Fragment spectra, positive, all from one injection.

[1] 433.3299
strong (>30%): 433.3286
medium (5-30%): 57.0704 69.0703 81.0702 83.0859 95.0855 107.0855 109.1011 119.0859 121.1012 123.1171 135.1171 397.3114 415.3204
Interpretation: Ion formula C27H45O4+; adduct and structure open. Retention 311 s.
Assigned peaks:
  m/z 57.0704 C4H9+
  m/z 69.0703 C5H9+
  m/z 81.0702 C6H9+
  m/z 83.0859 C6H11+
  m/z 95.0855 C7H11+
  m/z 107.0855 C8H11+
  m/z 109.1011 C8H13+
  m/z 119.0859 C9H11+
  m/z 121.1012 C9H13+
  m/z 123.1171 C9H15+
  m/z 135.1171 C10H15+
  m/z 397.3114 C27H41O2+ loss of 2 H2O
  m/z 415.3204 C27H43O3+ loss of H2O
  m/z 433.3286 precursor

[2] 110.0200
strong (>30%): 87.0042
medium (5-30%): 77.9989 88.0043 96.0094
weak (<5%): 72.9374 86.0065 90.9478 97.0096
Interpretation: Unknown. Retention 308 s.

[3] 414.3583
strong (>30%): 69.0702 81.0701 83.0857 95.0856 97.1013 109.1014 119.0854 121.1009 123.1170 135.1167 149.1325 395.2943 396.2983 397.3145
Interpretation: Likely formula C24H44O4 ([M+NH4]+, ion C24H48NO4+). Retention 313 s.
Assigned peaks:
  m/z 69.0702 C5H9+
  m/z 81.0701 C6H9+
  m/z 83.0857 C6H11+
  m/z 95.0856 C7H11+
  m/z 97.1013 C7H13+
  m/z 109.1014 C8H13+
  m/z 119.0854 C9H11+
  m/z 121.1009 C9H13+
  m/z 123.1170 C9H15+
  m/z 135.1167 C10H15+
  m/z 149.1325 C11H17+

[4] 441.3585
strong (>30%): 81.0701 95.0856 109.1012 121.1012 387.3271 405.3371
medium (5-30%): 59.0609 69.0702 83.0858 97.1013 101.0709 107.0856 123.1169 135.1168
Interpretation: Likely formula C26H48O5 ([M+H]+, ion C26H49O5+). Retention 307 s.
Assigned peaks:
  m/z 69.0702 C5H9+
  m/z 81.0701 C6H9+
  m/z 83.0858 C6H11+
  m/z 95.0856 C7H11+
  m/z 97.1013 C7H13+
  m/z 107.0856 C8H11+
  m/z 109.1012 C8H13+
  m/z 121.1012 C9H13+
  m/z 123.1169 C9H15+
  m/z 135.1168 C10H15+
  m/z 387.3271 C26H43O2+ loss of 3 H2O
  m/z 405.3371 C26H45O3+ loss of 2 H2O

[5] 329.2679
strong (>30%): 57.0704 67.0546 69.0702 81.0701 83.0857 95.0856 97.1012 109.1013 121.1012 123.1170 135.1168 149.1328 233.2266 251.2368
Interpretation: Level 3: C19H36O4 | [M+H]+ | MG 16:1 or isomer. Retention 312 s.
Assigned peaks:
  m/z 57.0704 C4H9+
  m/z 67.0546 C5H7+
  m/z 69.0702 C5H9+
  m/z 81.0701 C6H9+
  m/z 83.0857 C6H11+
  m/z 95.0856 C7H11+
  m/z 97.1012 C7H13+
  m/z 109.1013 C8H13+
  m/z 121.1012 C9H13+
  m/z 123.1170 C9H15+
  m/z 135.1168 C10H15+
  m/z 149.1328 C11H17+

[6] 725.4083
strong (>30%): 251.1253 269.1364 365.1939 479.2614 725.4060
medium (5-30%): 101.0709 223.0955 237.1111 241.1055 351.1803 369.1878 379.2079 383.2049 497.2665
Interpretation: Likely formula C36H62O13 ([M+Na]+, ion C36H62NaO13+). Retention 314 s.
Assigned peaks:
  m/z 241.1055 C10H18NaO5+
  m/z 251.1253 C12H20NaO4+
  m/z 269.1364 C12H22NaO5+
  m/z 369.1878 C17H30NaO7+
  m/z 479.2614 C24H40NaO8+
  m/z 725.4060 precursor

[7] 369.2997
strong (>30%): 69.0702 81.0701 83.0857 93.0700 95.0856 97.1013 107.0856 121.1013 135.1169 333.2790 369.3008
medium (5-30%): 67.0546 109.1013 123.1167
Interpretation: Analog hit: FA 18:2 | [M+H]+ | delta +88.0524 | +C4H8O2. So [M+H]+ of C22H40O4. The scaffold is a hypothesis. Retention 312 s.
Assigned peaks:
  m/z 67.0546 C5H7+
  m/z 69.0702 C5H9+
  m/z 81.0701 C6H9+
  m/z 83.0857 C6H11+
  m/z 93.0700 C7H9+
  m/z 95.0856 C7H11+
  m/z 97.1013 C7H13+
  m/z 107.0856 C8H11+
  m/z 109.1013 C8H13+
  m/z 121.1013 C9H13+
  m/z 123.1167 C9H15+
  m/z 135.1169 C10H15+
  m/z 333.2790 C22H37O2+ loss of 2 H2O
  m/z 369.3008 precursor

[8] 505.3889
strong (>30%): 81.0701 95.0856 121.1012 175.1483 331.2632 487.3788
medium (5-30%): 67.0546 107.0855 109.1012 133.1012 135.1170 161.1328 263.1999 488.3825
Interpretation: Likely formula C31H52O5 ([M+H]+, ion C31H53O5+). Retention 309 s.
Assigned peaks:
  m/z 67.0546 C5H7+
  m/z 81.0701 C6H9+
  m/z 95.0856 C7H11+
  m/z 107.0855 C8H11+
  m/z 109.1012 C8H13+
  m/z 121.1012 C9H13+
  m/z 133.1012 C10H13+
  m/z 135.1170 C10H15+
  m/z 161.1328 C12H17+
  m/z 175.1483 C13H19+
  m/z 263.1999 C17H27O2+
  m/z 331.2632 C22H35O2+
  m/z 487.3788 C31H51O4+ loss of H2O

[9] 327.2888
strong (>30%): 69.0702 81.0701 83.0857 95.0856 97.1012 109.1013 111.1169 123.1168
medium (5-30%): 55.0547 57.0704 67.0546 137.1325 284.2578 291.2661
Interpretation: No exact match. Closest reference: MG 18:1 ([M+H-H2O]+ 339.2894), shifted by -12.0000 (-C). Ion formula C20H39O3+. The formula is firmer than the structure. Retention 314 s.
Assigned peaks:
  m/z 55.0547 C4H7+
  m/z 57.0704 C4H9+
  m/z 67.0546 C5H7+
  m/z 69.0702 C5H9+
  m/z 81.0701 C6H9+
  m/z 83.0857 C6H11+
  m/z 95.0856 C7H11+
  m/z 97.1012 C7H13+
  m/z 109.1013 C8H13+
  m/z 111.1169 C8H15+
  m/z 123.1168 C9H15+
  m/z 137.1325 C10H17+

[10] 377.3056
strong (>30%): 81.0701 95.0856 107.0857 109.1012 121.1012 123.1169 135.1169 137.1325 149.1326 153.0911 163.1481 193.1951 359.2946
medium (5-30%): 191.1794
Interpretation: Likely formula C24H40O3 ([M+H]+, ion C24H41O3+). Retention 311 s.
Possible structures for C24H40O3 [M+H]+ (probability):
  CC(=CC=CC(C)C(=O)O)CCC1(O)C(C)CCC2C(C)(C)CCCC21C 0.08
  CCC1(C)CCC2C(C)(CC)C(C)CCC2(C)C1CC=C1C(=O)OCC1O 0.07
  COC1=C(OC)C(O)C(CC=C(C)CCC=C(C)CCC=C(C)C)C(C)C1 0.04
  not listed 0.81
Assigned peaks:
  m/z 81.0701 C6H9+
  m/z 95.0856 C7H11+
  m/z 107.0857 C8H11+
  m/z 109.1012 C8H13+
  m/z 121.1012 C9H13+
  m/z 123.1169 C9H15+
  m/z 135.1169 C10H15+
  m/z 137.1325 C10H17+
  m/z 149.1326 C11H17+
  m/z 153.0911 C9H13O2+
  m/z 163.1481 C12H19+
  m/z 191.1794 C14H23+
  m/z 193.1951 C14H25+
  m/z 359.2946 C24H39O2+ loss of H2O

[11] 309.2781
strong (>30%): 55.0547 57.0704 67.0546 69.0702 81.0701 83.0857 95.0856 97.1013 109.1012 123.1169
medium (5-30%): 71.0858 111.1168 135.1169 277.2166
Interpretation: Ion formula C20H37O2+; adduct and structure open. Retention 315 s.
Assigned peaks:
  m/z 55.0547 C4H7+
  m/z 57.0704 C4H9+
  m/z 67.0546 C5H7+
  m/z 69.0702 C5H9+
  m/z 71.0858 C5H11+
  m/z 81.0701 C6H9+
  m/z 83.0857 C6H11+
  m/z 95.0856 C7H11+
  m/z 97.1013 C7H13+
  m/z 109.1012 C8H13+
  m/z 111.1168 C8H15+
  m/z 123.1169 C9H15+
  m/z 135.1169 C10H15+

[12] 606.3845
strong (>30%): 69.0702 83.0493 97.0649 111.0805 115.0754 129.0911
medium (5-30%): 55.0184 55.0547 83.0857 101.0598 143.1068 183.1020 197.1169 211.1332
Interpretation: Likely formula C30H52O11 ([M+NH4]+, ion C30H56NO11+). Retention 307 s.
Assigned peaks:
  m/z 55.0184 C3H3O+
  m/z 55.0547 C4H7+
  m/z 69.0702 C5H9+
  m/z 83.0493 C5H7O+
  m/z 83.0857 C6H11+
  m/z 97.0649 C6H9O+
  m/z 101.0598 C5H9O2+
  m/z 111.0805 C7H11O+
  m/z 115.0754 C6H11O2+
  m/z 129.0911 C7H13O2+
  m/z 143.1068 C8H15O2+
  m/z 183.1020 C10H15O3+
  m/z 197.1169 C11H17O3+
  m/z 211.1332 C12H19O3+

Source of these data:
Source given for the study: environmental samples
MS platform: Q Exactive
Preparation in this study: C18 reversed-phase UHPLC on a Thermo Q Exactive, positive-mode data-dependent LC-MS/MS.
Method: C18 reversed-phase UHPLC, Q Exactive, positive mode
Data set: EMP 500 Metabolomics
Tags: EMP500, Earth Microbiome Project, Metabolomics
